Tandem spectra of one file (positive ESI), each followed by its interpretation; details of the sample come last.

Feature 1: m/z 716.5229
81.070:17[C6H9+] 83.086:10[C6H11+] 91.054:4 93.070:10[C7H9+] 95.085:22[C7H11+] 97.102:9[C7H13+] 107.086:7[C8H11+] 109.101:6[C8H13+] 111.116:5[C8H15+] 114.838:4 121.101:11[C9H13+] 124.014:4 135.117:14[C10H15+] 149.133:5[C11H17+] 170.843:4 237.221:8[C16H29O+] 265.254:6 373.090:4 575.503:100[C37H67O4+ (loss of C2H8NO4P)]
phosphatidylethanolamine; PE 34:2; C39H74NO8P; [M+H]+. tR 9.5 min.

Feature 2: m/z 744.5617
81.070:6[C6H9+] 93.070:4 95.086:7[C7H11+] 97.101:4[C7H13+] 121.101:4 184.073:12[C9H12O4+•] 244.228:10[C14H30NO2+] 306.315:26[C21H40N+] 324.326:21[C21H42NO+] 532.507:8[C35H66NO2+] 550.519:100[C35H68NO3+ (loss of C6H10O7)] 568.529:15[C35H70NO4+ (loss of C6H8O6)] 603.534:4[C39H71O4+ (loss of C2H7NO6)] 726.549:4
C41H78NO10+; most likely C41H77NO10 as [M+H]+. No structure assigned. Class: Sphingolipids. (p = 0.93). tR 9.5 min.
Ranked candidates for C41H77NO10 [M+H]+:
- CCCCCCCCCCCCC(O)C(=O)NC(COC1OC(C(=O)O)C(O)C(O)C1O)C(O)CCCCCCCCCC1CC1CCCCCC, p=50%
- other, p=50%

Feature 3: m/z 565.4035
93.070:4[C7H9+] 95.086:6[C7H11+] 105.070:7[C8H9+] 107.085:3[C8H11+] 119.085:11[C9H11+] 121.101:5[C9H13+] 133.065:100[C9H9O+] 133.101:4[C10H13+] 137.096:4[C9H13O+] 139.112:5[C9H15O+] 143.086:4[C11H11+] 145.101:6[C11H13+] 147.081:3[C10H11O+] 147.117:5[C11H15+] 157.101:8[C12H13+] 159.117:5[C12H15+] 171.117:4[C13H15+] 173.133:3[C13H17+] 185.132:9[C14H17+] 187.148:3[C14H19+] 191.143:3[C13H19O+] 197.132:3[C15H17+] 203.143:48[C14H19O+] 209.132:4[C16H17+] 215.143:6[C15H19O+]
C40H52O2, seen as [M+H]+. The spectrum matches Canthaxanthin (Euglenanone), C(C=CC(C)=CC=CC=C(C)C=CC=C(C)C=CC1=C(C)C(=O)CCC1(C)C)=C(C)C=CC1=C(C)C(=O)CCC1(C)C (MSI level 2). tR 9.9 min.

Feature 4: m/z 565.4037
81.070:5[C6H9+] 95.086:7[C7H11+] 105.070:5[C8H9+] 107.085:5[C8H11+] 119.086:11[C9H11+] 121.101:4[C9H13+] 133.065:100[C9H9O+] 133.101:4[C10H13+] 137.096:4[C9H13O+] 139.112:6[C9H15O+] 145.101:5[C11H13+] 147.080:3[C10H11O+] 147.117:5[C11H15+] 157.101:7[C12H13+] 159.117:4[C12H15+] 171.117:3[C13H15+] 185.133:10[C14H17+] 191.143:4[C13H19O+] 203.143:55[C14H19O+] 209.133:3[C16H17+] 211.148:3[C16H19+] 215.143:7[C15H19O+]
C40H52O2, seen as [M+H]+. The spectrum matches Canthaxanthin (Euglenanone), C(C)(C=CC=C(C)C=CC1=C(C)C(=O)CCC1(C)C)=CC=CC=C(C)C=CC=C(C)C=CC1=C(C)C(=O)CCC1(C)C (MSI level 2). tR 10.0 min.

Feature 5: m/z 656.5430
95.086:2[C7H11+] 100.112:5[C6H14N+] 109.101:1[C8H13+] 133.064:2[C9H9O+] 133.101:1[C10H13+] 144.102:4[C7H14NO2+] 162.112:2[C7H16NO3+] 179.070:4[C10H11O3+] 207.065:11[C11H11O4+] 225.076:24[C11H13O5+] 236.149:2[C10H22NO5+] 243.086:4[C11H15O6+] 246.078:1 337.201:6[C19H29O5+] 428.337:4[C24H46NO5+] 446.346:14[C24H48NO6+] 656.545:100[precursor]
Lipid: DGTS 28:0 (C38H73NO7, [M+H]+). tR 10.9 min.

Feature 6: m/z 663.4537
327.078:28 383.140:47[C22H24O4P+] 439.203:59[C26H32O4P+] 495.265:100[C30H40O4P+ (loss of C12H24)] 551.328:67[C34H48O4P+ (loss of C8H16)] 607.391:39[C38H56O4P+ (loss of C4H8)] 663.450:7[precursor]
[M+H]+ of Tris(2,4-di-tert-butylphenyl)phosphate (C42H63O4P); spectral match. CC(C)(C)c1ccc(OP(=O)(Oc2ccc(C(C)(C)C)cc2C(C)(C)C)Oc2ccc(C(C)(C)C)cc2C(C)(C)C)c(C(C)(C)C)c1. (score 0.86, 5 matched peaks). tR 11.8 min.

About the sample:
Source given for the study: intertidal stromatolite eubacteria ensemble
MS platform: Q Exactive
Preparation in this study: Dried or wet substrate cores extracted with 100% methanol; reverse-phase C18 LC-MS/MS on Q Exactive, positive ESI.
Setting: Middle of pool
Material: stromatolite substrate core
Time: day 1
Core depth: bottom
Extract: methanol (100%)
Method: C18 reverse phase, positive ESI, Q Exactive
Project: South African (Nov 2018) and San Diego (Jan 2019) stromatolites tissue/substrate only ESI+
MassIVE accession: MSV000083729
